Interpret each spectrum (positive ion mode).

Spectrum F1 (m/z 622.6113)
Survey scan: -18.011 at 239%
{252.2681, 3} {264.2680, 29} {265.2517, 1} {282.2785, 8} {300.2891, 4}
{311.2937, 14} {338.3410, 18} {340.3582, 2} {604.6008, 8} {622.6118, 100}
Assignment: Head-group and chain ions give ceramide: Cer 18:1;O2/22:0, C40H79NO3, [M+H]+. tR 760 s. CE 25.
Peaks:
252.2681 C17H34N+
264.2680 C18H34N+
282.2785 C18H36NO+
300.2891 C18H38NO2+
311.2937 C20H39O2+
338.3410 C22H44NO+
340.3582 C22H46NO+
622.6118 C40H80NO3+ (precursor)

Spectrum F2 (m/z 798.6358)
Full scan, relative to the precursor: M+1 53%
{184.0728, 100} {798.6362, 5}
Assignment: Lipid: PC O-38:3 (C46H88NO7P, [M+H]+). tR 760 s. CE 25.
Peaks:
184.0728 C5H15NO4P+
798.6362 C46H89NO7P+ (precursor)

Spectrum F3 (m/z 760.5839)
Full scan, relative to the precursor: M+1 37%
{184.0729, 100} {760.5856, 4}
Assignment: [M+H]+ of PC 34:1, C42H82NO8P (rule-based lipid annotation). tR 760 s. CE 25.
Peaks:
184.0729 C5H15NO4P+
760.5856 C42H83NO8P+ (precursor)

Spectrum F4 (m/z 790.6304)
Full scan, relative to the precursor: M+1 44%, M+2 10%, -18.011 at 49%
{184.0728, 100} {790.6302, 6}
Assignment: The ion is C44H89NO8P+. Likely class: Glycerophospholipids. tR 759 s. CE 25.
Peaks:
184.0728 C5H15NO4P+
790.6302 C44H89NO8P+ (precursor)

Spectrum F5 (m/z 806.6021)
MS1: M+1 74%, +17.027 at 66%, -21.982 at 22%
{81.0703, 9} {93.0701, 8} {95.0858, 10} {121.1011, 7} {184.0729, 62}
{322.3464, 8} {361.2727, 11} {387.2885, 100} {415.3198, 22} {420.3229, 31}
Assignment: The ion is C47H85NO7P+. Likely class: Glycerophospholipids. tR 759 s. CE 25.
Peaks:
81.0703 C6H9+
93.0701 C7H9+
95.0858 C7H11+
121.1011 C9H13+
184.0729 C5H15NO4P+
322.3464 C22H44N+
387.2885 C25H39O3+
415.3198 C27H43O3+
420.3229 C22H47NO4P+

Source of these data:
Sample origin: Homo sapiens
Instrument: ABI Sciex 6600 TripleTOF
Material: Cultured cells
Strain: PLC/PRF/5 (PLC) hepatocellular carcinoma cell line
Genotype: circLARP2 knockout
Sample: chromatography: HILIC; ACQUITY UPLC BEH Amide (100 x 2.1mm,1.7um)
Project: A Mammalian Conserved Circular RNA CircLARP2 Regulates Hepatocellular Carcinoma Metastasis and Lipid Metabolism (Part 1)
